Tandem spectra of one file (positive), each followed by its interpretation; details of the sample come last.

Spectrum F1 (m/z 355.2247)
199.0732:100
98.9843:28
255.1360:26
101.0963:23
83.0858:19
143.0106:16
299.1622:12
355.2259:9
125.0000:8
Likely formula C16H35O6P ([M+H]+, ion C16H36O6P+). Likely class: Organic phosphoric acids and derivatives. Confidence 0.99. Retention 10.3 min.
Fragment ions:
355.2259 C16H36O6P+ precursor
299.1622 C12H28O6P+ (C4H8 lost)
255.1360 C10H24O5P+ (C6H12O lost)
199.0732 C6H16O5P+ (C10H20O lost)
143.0106 C2H8O5P+
125.0000 C2H6O4P+
101.0963 C6H13O+
98.9843 H4O4P+
83.0858 C6H11+
Candidates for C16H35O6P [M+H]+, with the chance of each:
CCCCOCCOP(=O)(OCCCC)OCCOCCCC (in silico) 0.22
none of these 0.78

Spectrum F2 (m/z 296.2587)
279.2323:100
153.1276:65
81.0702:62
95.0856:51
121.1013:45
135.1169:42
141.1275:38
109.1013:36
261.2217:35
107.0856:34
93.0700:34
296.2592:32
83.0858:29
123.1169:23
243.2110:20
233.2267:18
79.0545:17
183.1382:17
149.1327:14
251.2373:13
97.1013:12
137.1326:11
The ion is C18H34NO2+. Confidence 1.00. Retention 10.2 min.
Fragment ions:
296.2592 C18H34NO2+ precursor
279.2323 C18H31O2+ (NH3 lost)
261.2217 C18H29O+ (H2O + NH3 lost)
251.2373 C17H31O+ (CH3NO lost)
243.2110 C18H27+ (2 H2O + NH3 lost)
233.2267 C17H29+ (CH5NO2 lost)
183.1382 C11H19O2+ (C7H15N lost)
153.1276 C10H17O+ (C8H17NO lost)
149.1327 C11H17+ (C7H17NO2 lost)
141.1275 C9H17O+ (C9H17NO lost)
137.1326 C10H17+ (C8H17NO2 lost)
135.1169 C10H15+ (C8H19NO2 lost)
123.1169 C9H15+ (C9H19NO2 lost)
121.1013 C9H13+ (C9H21NO2 lost)
109.1013 C8H13+ (C10H21NO2 lost)
107.0856 C8H11+ (C10H23NO2 lost)
97.1013 C7H13+ (C11H21NO2 lost)
95.0856 C7H11+
93.0700 C7H9+
83.0858 C6H11+
81.0702 C6H9+
79.0545 C6H7+

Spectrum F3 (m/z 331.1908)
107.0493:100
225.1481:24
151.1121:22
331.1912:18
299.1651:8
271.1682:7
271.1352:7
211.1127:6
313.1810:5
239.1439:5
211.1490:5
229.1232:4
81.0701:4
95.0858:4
The ion is C20H27O4+. Confidence 1.00. Retention 10.0 min.
Fragment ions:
331.1912 C20H27O4+ precursor
313.1810 C20H25O3+ (H2O lost)
299.1651 C19H23O3+ (CH4O lost)
239.1439 C17H19O+ (C3H8O3 lost)
229.1232 C15H17O2+ (C5H10O2 lost)
225.1481 C13H21O3+ (C7H6O lost)
211.1490 C16H19+ (C4H8O4 lost)
211.1127 C15H15O+ (C5H12O3 lost)
151.1121 C10H15O+ (C10H12O3 lost)
107.0493 C7H7O+
95.0858 C7H11+
81.0701 C6H9+

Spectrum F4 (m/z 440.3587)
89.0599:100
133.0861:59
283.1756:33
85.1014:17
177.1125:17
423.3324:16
Likely formula C22H46O7 ([M+NH4]+, ion C22H50NO7+). Confidence 1.00. Retention 10.2 min.
Fragment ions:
423.3324 C22H47O7+ (NH3 lost)
283.1756 C12H27O7+ (C10H23N lost)
177.1125 C8H17O4+
133.0861 C6H13O3+
89.0599 C4H9O2+
85.1014 C6H13+
Candidates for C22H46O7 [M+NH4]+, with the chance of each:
CCCCCCCCCCOCCOCCOCCOCCOCCOCCO 0.45
CC(C)CCCCCCCOCCOCCOCCOCCOCCOCCO 0.06
none of these 0.49

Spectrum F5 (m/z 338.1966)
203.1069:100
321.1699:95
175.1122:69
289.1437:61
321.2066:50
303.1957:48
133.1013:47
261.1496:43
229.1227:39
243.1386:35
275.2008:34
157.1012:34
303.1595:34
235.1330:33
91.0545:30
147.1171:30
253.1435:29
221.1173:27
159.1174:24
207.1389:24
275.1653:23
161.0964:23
Likely formula C18H24O5 ([M+NH4]+, ion C18H28NO5+). Confidence 0.92. Retention 9.6 min.
Fragment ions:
321.1699 C18H25O5+ (NH3 lost)
303.1595 C18H23O4+ (H2O + NH3 lost)
289.1437 C17H21O4+ (CH7NO lost)
275.1653 C17H23O3+ (CH5NO2 lost)
261.1496 C16H21O3+ (C2H7NO2 lost)
253.1435 C14H21O4+ (C4H7NO lost)
243.1386 C16H19O2+ (C2H9NO3 lost)
235.1330 C14H19O3+ (C4H9NO2 lost)
229.1227 C15H17O2+ (C3H11NO3 lost)
221.1173 C13H17O3+ (C5H11NO2 lost)
207.1389 C13H19O2+ (C5H9NO3 lost)
203.1069 C13H15O2+ (C5H13NO3 lost)
175.1122 C12H15O+ (C6H13NO4 lost)
161.0964 C11H13O+ (C7H15NO4 lost)
159.1174 C12H15+ (C6H13NO5 lost)
157.1012 C12H13+ (C6H15NO5 lost)
147.1171 C11H15+ (C7H13NO5 lost)
133.1013 C10H13+
91.0545 C7H7+

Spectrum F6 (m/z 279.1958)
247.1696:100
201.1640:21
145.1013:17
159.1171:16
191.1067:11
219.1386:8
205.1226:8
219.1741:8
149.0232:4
The ion is C17H27O3+. Confidence 1.00. Retention 10.3 min.
Fragment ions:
247.1696 C16H23O2+ (CH4O lost)
219.1741 C15H23O+ (C2H4O2 lost)
219.1386 C14H19O2+ (C3H8O lost)
205.1226 C13H17O2+ (C4H10O lost)
201.1640 C15H21+ (C2H6O3 lost)
191.1067 C12H15O2+ (C5H12O lost)
159.1171 C12H15+ (C5H12O3 lost)
145.1013 C11H13+ (C6H14O3 lost)

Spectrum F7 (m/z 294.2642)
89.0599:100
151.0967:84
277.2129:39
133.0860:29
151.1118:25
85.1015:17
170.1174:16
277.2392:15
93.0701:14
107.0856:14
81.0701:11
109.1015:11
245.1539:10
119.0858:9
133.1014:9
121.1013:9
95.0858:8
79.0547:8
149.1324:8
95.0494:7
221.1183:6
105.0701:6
The ion is C15H36NO4+. This ion alone may not settle the call. Confidence 0.92. Retention 9.9 min.
Fragment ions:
151.1118 C10H15O+ (C5H21NO3 lost)
151.0967 C6H15O4+ (C9H21N lost)
149.1324 C11H17+ (C4H19NO4 lost)
133.1014 C10H13+ (C5H23NO4 lost)
121.1013 C9H13+ (C6H23NO4 lost)
119.0858 C9H11+ (C6H25NO4 lost)
109.1015 C8H13+ (C7H23NO4 lost)
107.0856 C8H11+ (C7H25NO4 lost)
105.0701 C8H9+ (C7H27NO4 lost)
95.0858 C7H11+ (C8H25NO4 lost)
95.0494 C6H7O+ (C9H29NO3 lost)
93.0701 C7H9+
85.1015 C6H13+
81.0701 C6H9+
79.0547 C6H7+

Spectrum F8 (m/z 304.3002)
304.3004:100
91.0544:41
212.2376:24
[M]+ of C21H38N: Benzododecinium, CCCCCCCCCCCC[N+](C)(C)Cc1ccccc1, or an isomer much like it. Likely class: Benzene and substituted derivatives. Confidence 0.96. Retention 9.8 min.
Fragment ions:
304.3004 C21H38N+ precursor
212.2376 C14H30N+ (C7H8 lost)
91.0544 C7H7+
Candidates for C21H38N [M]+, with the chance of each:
Benzododecinium, CCCCCCCCCCCC[N+](C)(C)Cc1ccccc1 0.96
none of these 0.04

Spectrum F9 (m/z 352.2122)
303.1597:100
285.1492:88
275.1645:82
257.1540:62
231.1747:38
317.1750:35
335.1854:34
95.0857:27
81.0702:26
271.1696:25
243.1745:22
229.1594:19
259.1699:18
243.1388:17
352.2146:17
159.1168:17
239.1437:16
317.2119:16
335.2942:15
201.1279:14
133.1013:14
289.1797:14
Likely formula C19H26O5 ([M+NH4]+, ion C19H30NO5+). Confidence 0.99. Retention 9.8 min.
Fragment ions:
352.2146 C19H30NO5+ precursor
335.1854 C19H27O5+ (NH3 lost)
317.1750 C19H25O4+ (H2O + NH3 lost)
303.1597 C18H23O4+ (CH7NO lost)
289.1797 C18H25O3+ (CH5NO2 lost)
285.1492 C18H21O3+ (CH9NO2 lost)
275.1645 C17H23O3+ (C2H7NO2 lost)
271.1696 C18H23O2+ (CH7NO3 lost)
259.1699 C17H23O2+ (C2H7NO3 lost)
257.1540 C17H21O2+ (C2H9NO3 lost)
243.1745 C17H23O+ (C2H7NO4 lost)
243.1388 C16H19O2+ (C3H11NO3 lost)
239.1437 C17H19O+ (C2H11NO4 lost)
231.1747 C16H23O+ (C3H7NO4 lost)
229.1594 C16H21O+ (C3H9NO4 lost)
201.1279 C14H17O+ (C5H13NO4 lost)
159.1168 C12H15+ (C7H15NO5 lost)
133.1013 C10H13+
95.0857 C7H11+
81.0702 C6H9+

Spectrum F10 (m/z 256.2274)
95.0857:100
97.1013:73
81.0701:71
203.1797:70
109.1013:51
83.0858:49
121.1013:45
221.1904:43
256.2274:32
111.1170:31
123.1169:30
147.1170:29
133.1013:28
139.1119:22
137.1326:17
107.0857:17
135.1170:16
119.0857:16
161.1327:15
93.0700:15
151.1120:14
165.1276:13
The ion is C15H30NO2+. Confidence 0.99. Retention 10.0 min.
Fragment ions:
256.2274 C15H30NO2+ precursor
221.1904 C15H25O+ (H2O + NH3 lost)
203.1797 C15H23+ (2 H2O + NH3 lost)
161.1327 C12H17+ (C3H13NO2 lost)
139.1119 C9H15O+ (C6H15NO lost)
137.1326 C10H17+ (C5H13NO2 lost)
135.1170 C10H15+ (C5H15NO2 lost)
133.1013 C10H13+ (C5H17NO2 lost)
123.1169 C9H15+ (C6H15NO2 lost)
121.1013 C9H13+ (C6H17NO2 lost)
119.0857 C9H11+ (C6H19NO2 lost)
111.1170 C8H15+ (C7H15NO2 lost)
109.1013 C8H13+ (C7H17NO2 lost)
107.0857 C8H11+ (C7H19NO2 lost)
97.1013 C7H13+ (C8H17NO2 lost)
95.0857 C7H11+ (C8H19NO2 lost)
93.0700 C7H9+ (C8H21NO2 lost)
83.0858 C6H11+ (C9H19NO2 lost)
81.0701 C6H9+ (C9H21NO2 lost)

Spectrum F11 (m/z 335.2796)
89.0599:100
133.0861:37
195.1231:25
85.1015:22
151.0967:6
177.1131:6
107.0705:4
Likely formula C18H38O5 ([M+H]+, ion C18H39O5+). Confidence 0.97. Retention 10.3 min.
Fragment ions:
195.1231 C8H19O5+ (C10H20 lost)
151.0967 C6H15O4+ (C12H24O lost)
107.0705 C4H11O3+
85.1015 C6H13+
Candidates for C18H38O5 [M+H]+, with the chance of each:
2-[2-[2-(2-decoxyethoxy)ethoxy]ethoxy]ethanol, CCCCCCCCCCOCCOCCOCCOCCO 0.30
2-[2-[2-[2-(3-methylnonoxy)ethoxy]ethoxy]ethoxy]ethanol, CCCCCCC(C)CCOCCOCCOCCOCCO 0.07
2-[2-[2-[2-(8-methylnonoxy)ethoxy]ethoxy]ethoxy]ethanol, CC(C)CCCCCCCOCCOCCOCCOCCO 0.06
2-[2-[2-[2-(7-methylnonoxy)ethoxy]ethoxy]ethoxy]ethanol, CCC(C)CCCCCCOCCOCCOCCOCCO 0.03
none of these 0.54

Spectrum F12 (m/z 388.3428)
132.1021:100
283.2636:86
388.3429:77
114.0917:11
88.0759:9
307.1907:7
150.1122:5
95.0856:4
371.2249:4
Likely formula C22H45NO4 ([M+H]+, ion C22H46NO4+). Confidence 0.96. Retention 10.0 min.
Fragment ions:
388.3429 C22H46NO4+ precursor
283.2636 C18H35O2+ (C4H11NO2 lost)
150.1122 C6H16NO3+
132.1021 C6H14NO2+
114.0917 C6H12NO+
95.0856 C7H11+
88.0759 C4H10NO+
Candidates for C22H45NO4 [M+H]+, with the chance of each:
2-[bis(2-hydroxyethyl)amino]ethyl hexadecanoate, CCCCCCCCCCCCCCCC(=O)OCCN(CCO)CCO 0.43
none of these 0.57

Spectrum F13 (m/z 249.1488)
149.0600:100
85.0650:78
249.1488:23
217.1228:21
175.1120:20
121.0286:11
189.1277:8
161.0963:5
The ion is C15H21O3+. Confidence 1.00. Retention 9.8 min.
Fragment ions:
249.1488 C15H21O3+ precursor
217.1228 C14H17O2+ (CH4O lost)
189.1277 C13H17O+ (C2H4O2 lost)
175.1120 C12H15O+ (C3H6O2 lost)
161.0963 C11H13O+ (C4H8O2 lost)
149.0600 C9H9O2+ (C6H12O lost)
121.0286 C7H5O2+ (C8H16O lost)
85.0650 C5H9O+ (C10H12O2 lost)

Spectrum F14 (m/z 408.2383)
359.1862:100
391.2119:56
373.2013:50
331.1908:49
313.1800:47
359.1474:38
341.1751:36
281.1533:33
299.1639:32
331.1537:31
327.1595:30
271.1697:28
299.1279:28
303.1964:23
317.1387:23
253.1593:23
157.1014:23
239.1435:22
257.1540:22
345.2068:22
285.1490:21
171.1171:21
Likely formula C22H30O6 ([M+NH4]+, ion C22H34NO6+). Confidence 0.97. Retention 9.6 min.
Fragment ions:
391.2119 C22H31O6+ (NH3 lost)
373.2013 C22H29O5+ (H2O + NH3 lost)
359.1862 C21H27O5+ (CH7NO lost)
345.2068 C21H29O4+ (CH5NO2 lost)
341.1751 C21H25O4+ (CH9NO2 lost)
331.1908 C20H27O4+ (C2H7NO2 lost)
331.1537 C19H23O5+ (C3H11NO lost)
327.1595 C20H23O4+ (C2H11NO2 lost)
313.1800 C20H25O3+ (C2H9NO3 lost)
303.1964 C19H27O3+ (C3H7NO3 lost)
299.1639 C19H23O3+ (C3H11NO3 lost)
281.1533 C19H21O2+ (C3H13NO4 lost)
271.1697 C18H23O2+ (C4H11NO4 lost)
257.1540 C17H21O2+ (C5H13NO4 lost)
171.1171 C13H15+
157.1014 C12H13+

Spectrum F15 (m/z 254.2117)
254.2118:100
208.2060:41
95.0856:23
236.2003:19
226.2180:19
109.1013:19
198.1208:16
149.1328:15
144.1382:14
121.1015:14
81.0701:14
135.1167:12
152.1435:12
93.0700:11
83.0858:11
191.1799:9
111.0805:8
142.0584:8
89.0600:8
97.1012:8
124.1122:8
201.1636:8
The ion is C15H28NO2+. Confidence 0.98. Retention 9.9 min.
Fragment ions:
254.2118 C15H28NO2+ precursor
208.2060 C14H26N+ (CH2O2 lost)
201.1636 C15H21+ (2 H2O + NH3 lost)
191.1799 C14H23+ (CH5NO2 lost)
152.1435 C10H18N+ (C5H10O2 lost)
149.1328 C11H17+ (C4H11NO2 lost)
144.1382 C8H18NO+ (C7H10O lost)
135.1167 C10H15+ (C5H13NO2 lost)
124.1122 C8H14N+ (C7H14O2 lost)
121.1015 C9H13+ (C6H15NO2 lost)
111.0805 C7H11O+ (C8H17NO lost)
109.1013 C8H13+ (C7H15NO2 lost)
97.1012 C7H13+ (C8H15NO2 lost)
95.0856 C7H11+ (C8H17NO2 lost)
93.0700 C7H9+ (C8H19NO2 lost)
83.0858 C6H11+ (C9H17NO2 lost)
81.0701 C6H9+ (C9H19NO2 lost)

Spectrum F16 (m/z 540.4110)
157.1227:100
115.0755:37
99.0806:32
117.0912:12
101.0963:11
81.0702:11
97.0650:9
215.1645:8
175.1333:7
Likely formula C27H54O9 ([M+NH4]+, ion C27H58NO9+). Confidence 0.96. Retention 9.9 min.
Fragment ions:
215.1645 C12H23O3+
175.1333 C9H19O3+
157.1227 C9H17O2+
117.0912 C6H13O2+
115.0755 C6H11O2+
101.0963 C6H13O+
99.0806 C6H11O+
97.0650 C6H9O+
81.0702 C6H9+
Candidates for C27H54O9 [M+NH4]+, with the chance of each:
C=CCOCC(C)OCC(C)OCC(C)OCC(C)OCC(C)OCC(C)OCC(C)OCC(C)O (in silico) 0.20
none of these 0.80

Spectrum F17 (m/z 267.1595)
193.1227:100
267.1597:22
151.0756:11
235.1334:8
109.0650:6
Likely formula C15H22O4 ([M+H]+, ion C15H23O4+). Confidence 0.95. Retention 10.0 min.
Fragment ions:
267.1597 C15H23O4+ precursor
235.1334 C14H19O3+ (CH4O lost)
193.1227 C12H17O2+ (C3H6O2 lost)
151.0756 C9H11O2+ (C6H12O2 lost)
109.0650 C7H9O+ (C8H14O3 lost)

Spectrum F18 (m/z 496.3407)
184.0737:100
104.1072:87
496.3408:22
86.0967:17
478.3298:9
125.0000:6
[M+H]+ of LPC 16:0, C24H50NO7P (rule-based lipid annotation). Retention 10.1 min.
Fragment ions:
496.3408 C24H51NO7P+ precursor
478.3298 C24H49NO6P+ (H2O lost)
184.0737 C5H15NO4P+
125.0000 C2H6O4P+
104.1072 C5H14NO+
86.0967 C5H12N+

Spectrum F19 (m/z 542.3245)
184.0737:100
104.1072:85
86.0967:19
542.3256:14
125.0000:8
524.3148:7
[M+H]+ of LPC 20:5, C28H48NO7P (rule-based lipid annotation). Double-bond position and branching are not determined. Retention 9.6 min.
Fragment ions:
542.3256 C28H49NO7P+ precursor
524.3148 C28H47NO6P+ (H2O lost)
184.0737 C5H15NO4P+
125.0000 C2H6O4P+
104.1072 C5H14NO+
86.0967 C5H12N+

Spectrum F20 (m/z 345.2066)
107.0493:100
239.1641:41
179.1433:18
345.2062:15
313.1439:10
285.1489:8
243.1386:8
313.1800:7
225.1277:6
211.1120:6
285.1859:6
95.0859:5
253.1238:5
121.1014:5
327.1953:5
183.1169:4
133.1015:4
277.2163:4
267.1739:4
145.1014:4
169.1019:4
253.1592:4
Ion formula probably C21H29O4+. This ion alone may not settle the call. Confidence 0.72. Retention 10.0 min.
Fragment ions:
345.2062 C21H29O4+ precursor
327.1953 C21H27O3+ (H2O lost)
313.1800 C20H25O3+ (CH4O lost)
285.1859 C19H25O2+ (C2H4O2 lost)
285.1489 C18H21O3+ (C3H8O lost)
267.1739 C19H23O+ (C2H6O3 lost)
253.1592 C18H21O+ (C3H8O3 lost)
243.1386 C16H19O2+ (C5H10O2 lost)
239.1641 C14H23O3+ (C7H6O lost)
225.1277 C16H17O+ (C5H12O3 lost)
211.1120 C15H15O+ (C6H14O3 lost)
183.1169 C14H15+ (C7H14O4 lost)
179.1433 C12H19O+ (C9H10O3 lost)
169.1019 C13H13+ (C8H16O4 lost)
145.1014 C11H13+
133.1015 C10H13+
121.1014 C9H13+
107.0493 C7H7O+
95.0859 C7H11+

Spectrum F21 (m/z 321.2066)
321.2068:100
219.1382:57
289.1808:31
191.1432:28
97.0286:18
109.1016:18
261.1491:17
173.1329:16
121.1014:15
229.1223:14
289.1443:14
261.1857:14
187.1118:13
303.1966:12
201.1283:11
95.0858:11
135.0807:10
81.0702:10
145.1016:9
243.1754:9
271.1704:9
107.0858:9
The ion is C19H29O4+. Confidence 1.00. Retention 10.1 min.
Fragment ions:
321.2068 C19H29O4+ precursor
303.1966 C19H27O3+ (H2O lost)
289.1808 C18H25O3+ (CH4O lost)
271.1704 C18H23O2+ (CH6O2 lost)
261.1857 C17H25O2+ (C2H4O2 lost)
261.1491 C16H21O3+ (C3H8O lost)
243.1754 C17H23O+ (C2H6O3 lost)
219.1382 C14H19O2+ (C5H10O2 lost)
201.1283 C14H17O+ (C5H12O3 lost)
191.1432 C13H19O+ (C6H10O3 lost)
187.1118 C13H15O+ (C6H14O3 lost)
173.1329 C13H17+ (C6H12O4 lost)
145.1016 C11H13+ (C8H16O4 lost)
135.0807 C9H11O+ (C10H18O3 lost)
121.1014 C9H13+
109.1016 C8H13+
107.0858 C8H11+
97.0286 C5H5O2+
95.0858 C7H11+
81.0702 C6H9+

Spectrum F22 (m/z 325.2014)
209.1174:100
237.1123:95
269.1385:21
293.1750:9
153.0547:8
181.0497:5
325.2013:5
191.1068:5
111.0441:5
Ion formula probably C18H29O5+. Confidence 0.84. Retention 10.0 min.
Fragment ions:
325.2013 C18H29O5+ precursor
293.1750 C17H25O4+ (CH4O lost)
269.1385 C14H21O5+ (C4H8 lost)
237.1123 C13H17O4+ (C5H12O lost)
209.1174 C12H17O3+ (C6H12O2 lost)
191.1068 C12H15O2+ (C6H14O3 lost)
181.0497 C9H9O4+ (C9H20O lost)
153.0547 C8H9O3+ (C10H20O2 lost)
111.0441 C6H7O2+

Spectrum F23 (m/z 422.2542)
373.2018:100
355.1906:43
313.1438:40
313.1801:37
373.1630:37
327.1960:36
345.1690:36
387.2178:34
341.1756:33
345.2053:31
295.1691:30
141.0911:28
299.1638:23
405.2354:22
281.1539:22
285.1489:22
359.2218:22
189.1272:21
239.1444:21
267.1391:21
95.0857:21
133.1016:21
Likely formula C23H32O6 ([M+NH4]+, ion C23H36NO6+). Confidence 0.95. Retention 9.8 min.
Fragment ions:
387.2178 C23H31O5+ (H2O + NH3 lost)
373.2018 C22H29O5+ (CH7NO lost)
359.2218 C22H31O4+ (CH5NO2 lost)
355.1906 C22H27O4+ (CH9NO2 lost)
341.1756 C21H25O4+ (C2H11NO2 lost)
327.1960 C21H27O3+ (C2H9NO3 lost)
313.1801 C20H25O3+ (C3H11NO3 lost)
295.1691 C20H23O2+ (C3H13NO4 lost)
189.1272 C13H17O+
141.0911 C8H13O2+
133.1016 C10H13+
95.0857 C7H11+

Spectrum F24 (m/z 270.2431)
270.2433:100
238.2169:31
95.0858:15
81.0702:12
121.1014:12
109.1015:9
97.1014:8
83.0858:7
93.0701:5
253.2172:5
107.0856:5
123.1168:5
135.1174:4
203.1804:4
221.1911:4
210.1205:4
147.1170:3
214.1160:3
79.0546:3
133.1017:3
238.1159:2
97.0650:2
The ion is C16H32NO2+. Confidence 1.00. Retention 10.0 min.
Fragment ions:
270.2433 C16H32NO2+ precursor
253.2172 C16H29O2+ (NH3 lost)
238.2169 C15H28NO+ (CH4O lost)
221.1911 C15H25O+ (CH7NO lost)
203.1804 C15H23+ (CH9NO2 lost)
147.1170 C11H15+ (C5H17NO2 lost)
135.1174 C10H15+ (C6H17NO2 lost)
133.1017 C10H13+ (C6H19NO2 lost)
123.1168 C9H15+ (C7H17NO2 lost)
121.1014 C9H13+ (C7H19NO2 lost)
109.1015 C8H13+ (C8H19NO2 lost)
107.0856 C8H11+ (C8H21NO2 lost)
97.1014 C7H13+ (C9H19NO2 lost)
97.0650 C6H9O+ (C10H23NO lost)
95.0858 C7H11+ (C9H21NO2 lost)
93.0701 C7H9+ (C9H23NO2 lost)
83.0858 C6H11+ (C10H21NO2 lost)
81.0702 C6H9+ (C10H23NO2 lost)
79.0546 C6H7+ (C10H25NO2 lost)

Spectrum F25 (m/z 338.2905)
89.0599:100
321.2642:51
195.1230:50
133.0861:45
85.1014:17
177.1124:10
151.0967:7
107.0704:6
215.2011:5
Likely formula C17H36O5 ([M+NH4]+, ion C17H40NO5+). Confidence 1.00. Retention 9.9 min.
Fragment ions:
321.2642 C17H37O5+ (NH3 lost)
195.1230 C8H19O5+ (C9H21N lost)
151.0967 C6H15O4+ (C11H25NO lost)
107.0704 C4H11O3+
85.1014 C6H13+
Candidates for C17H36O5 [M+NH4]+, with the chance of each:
2-[2-[2-(2-nonoxyethoxy)ethoxy]ethoxy]ethanol, CCCCCCCCCOCCOCCOCCOCCO 0.34
2-[2-[2-[2-(7-methyloctoxy)ethoxy]ethoxy]ethoxy]ethanol, CC(C)CCCCCCOCCOCCOCCOCCO 0.06
none of these 0.60

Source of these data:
Source given for the study: Ocean Environmental Samples
Mass spectrometer: Q Exactive
Method: Q Exactive
Title: 220420 EcoHABMBARI0421 EnvMetabOrbi
Tags: Ocean
MassIVE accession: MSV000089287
